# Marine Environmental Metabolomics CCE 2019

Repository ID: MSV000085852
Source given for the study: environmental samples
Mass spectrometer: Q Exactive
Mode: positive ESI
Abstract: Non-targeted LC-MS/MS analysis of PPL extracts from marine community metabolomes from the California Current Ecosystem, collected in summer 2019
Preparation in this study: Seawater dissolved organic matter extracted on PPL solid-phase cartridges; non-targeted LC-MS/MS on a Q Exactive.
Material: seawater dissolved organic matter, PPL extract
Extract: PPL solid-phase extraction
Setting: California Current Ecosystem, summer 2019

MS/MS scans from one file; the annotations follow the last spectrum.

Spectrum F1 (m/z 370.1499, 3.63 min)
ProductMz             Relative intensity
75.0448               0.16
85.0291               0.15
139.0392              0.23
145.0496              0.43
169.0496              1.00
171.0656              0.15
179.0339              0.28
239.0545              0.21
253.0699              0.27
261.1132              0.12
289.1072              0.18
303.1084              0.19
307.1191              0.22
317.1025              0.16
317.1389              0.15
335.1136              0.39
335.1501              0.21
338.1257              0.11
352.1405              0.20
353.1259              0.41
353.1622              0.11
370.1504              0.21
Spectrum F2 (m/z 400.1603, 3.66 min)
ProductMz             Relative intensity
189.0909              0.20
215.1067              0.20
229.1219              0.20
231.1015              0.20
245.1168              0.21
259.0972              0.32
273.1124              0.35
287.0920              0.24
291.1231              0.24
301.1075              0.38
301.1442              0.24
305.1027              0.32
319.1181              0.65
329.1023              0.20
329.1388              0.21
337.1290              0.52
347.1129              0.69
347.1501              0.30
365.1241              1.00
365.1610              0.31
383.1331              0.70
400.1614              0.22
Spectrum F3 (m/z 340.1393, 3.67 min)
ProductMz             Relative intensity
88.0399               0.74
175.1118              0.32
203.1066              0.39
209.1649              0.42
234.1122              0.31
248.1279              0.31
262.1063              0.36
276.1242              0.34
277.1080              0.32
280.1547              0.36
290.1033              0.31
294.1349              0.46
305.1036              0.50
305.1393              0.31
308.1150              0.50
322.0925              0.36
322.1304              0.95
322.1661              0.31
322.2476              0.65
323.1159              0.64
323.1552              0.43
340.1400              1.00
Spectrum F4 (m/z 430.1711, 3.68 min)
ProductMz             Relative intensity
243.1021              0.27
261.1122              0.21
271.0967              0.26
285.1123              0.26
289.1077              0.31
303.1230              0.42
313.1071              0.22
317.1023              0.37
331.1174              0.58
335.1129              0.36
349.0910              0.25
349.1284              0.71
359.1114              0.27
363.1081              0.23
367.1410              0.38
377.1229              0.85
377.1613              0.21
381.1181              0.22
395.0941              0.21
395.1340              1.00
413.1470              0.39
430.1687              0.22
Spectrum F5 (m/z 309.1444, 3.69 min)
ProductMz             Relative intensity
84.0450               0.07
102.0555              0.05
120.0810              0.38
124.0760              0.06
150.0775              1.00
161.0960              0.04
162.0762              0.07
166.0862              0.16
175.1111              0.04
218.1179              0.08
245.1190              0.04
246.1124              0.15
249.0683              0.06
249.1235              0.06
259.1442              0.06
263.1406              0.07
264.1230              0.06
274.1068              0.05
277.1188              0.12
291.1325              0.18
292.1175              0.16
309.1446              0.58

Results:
F1 (370.1499): The ion is C17H24NO8+. (p = 1.00).
Peak assignments: 75.0448 C3H7O2+ | 85.0291 C4H5O2+ | 139.0392 C7H7O3+ | 145.0496 C6H9O4+ | 169.0496 C8H9O4+ | 171.0656 C8H11O4+ | 179.0339 C9H7O4+ | 261.1132 C15H17O4+ | 289.1072 C16H17O5+ (CH7NO3 lost) | 303.1084 C13H19O8+ (C4H5N lost) | 307.1191 C16H19O6+ (CH5NO2 lost) | 317.1025 C17H17O6+ (2 H2O + NH3 lost) | 335.1136 C17H19O7+ (H2O + NH3 lost) | 338.1257 C16H20NO7+ (CH4O lost) | 352.1405 C17H22NO7+ (H2O lost) | 370.1504 C17H24NO8+ precursor
F2 (400.1603): Ion C18H26NO9+, likely [M+NH4]+ of C18H22O9; structure open.
Peak assignments: 189.0909 C12H13O2+ | 215.1067 C14H15O2+ | 231.1015 C14H15O3+ | 259.0972 C15H15O4+ | 273.1124 C16H17O4+ | 287.0920 C16H15O5+ | 291.1231 C16H19O5+ | 301.1075 C17H17O5+ (CH9NO4 lost) | 305.1027 C16H17O6+ (C2H9NO3 lost) | 319.1181 C17H19O6+ (CH7NO3 lost) | 329.1023 C18H17O6+ (H9NO3 lost) | 337.1290 C17H21O7+ (CH5NO2 lost) | 347.1129 C18H19O7+ (2 H2O + NH3 lost) | 365.1241 C18H21O8+ (H2O + NH3 lost) | 400.1614 C18H26NO9+ precursor
F3 (340.1393): The ion is C16H22NO7+.
Peak assignments: 88.0399 C3H6NO2+ | 175.1118 C12H15O+ | 203.1066 C13H15O2+ | 276.1242 C15H18NO4+ (CH2O2 + H2O lost) | 277.1080 C15H17O5+ (CH5NO2 lost) | 290.1033 C15H16NO5+ (CH6O2 lost) | 294.1349 C15H20NO5+ (CH2O2 lost) | 305.1036 C16H17O6+ (H2O + NH3 lost) | 308.1150 C15H18NO6+ (CH4O lost) | 322.1304 C16H20NO6+ (H2O lost) | 340.1400 C16H22NO7+ precursor
F4 (430.1711): Ion C19H28NO10+, likely [M+NH4]+ of C19H24O10; structure open.
Peak assignments: 261.1122 C15H17O4+ | 271.0967 C16H15O4+ | 285.1123 C17H17O4+ | 289.1077 C16H17O5+ | 303.1230 C17H19O5+ | 313.1071 C18H17O5+ | 317.1023 C17H17O6+ | 335.1129 C17H19O7+ (C2H9NO3 lost) | 349.1284 C18H21O7+ (CH7NO3 lost) | 363.1081 C18H19O8+ (CH9NO2 lost) | 367.1410 C18H23O8+ (CH5NO2 lost) | 381.1181 C18H21O9+ (CH7NO lost) | 395.1340 C19H23O9+ (H2O + NH3 lost) | 413.1470 C19H25O10+ (NH3 lost) | 430.1687 C19H28NO10+ precursor
F5 (309.1444): Ion C15H21N2O5+, likely [M+H]+ of C15H20N2O5; structure open. (p = 0.96).
Peak assignments: 84.0450 C4H6NO+ | 102.0555 C4H8NO2+ | 120.0810 C8H10N+ | 124.0760 C7H10NO+ | 150.0775 C5H12NO4+ | 161.0960 C11H13O+ | 162.0762 C6H12NO4+ | 166.0862 C9H12NO2+ | 218.1179 C13H16NO2+ (C2H5NO3 lost) | 246.1124 C14H16NO3+ (CH5NO2 lost) | 249.1235 C13H17N2O3+ (C2H4O2 lost) | 263.1406 C14H19N2O3+ (CH2O2 lost) | 277.1188 C14H17N2O4+ (CH4O lost) | 309.1446 C15H21N2O5+ precursor
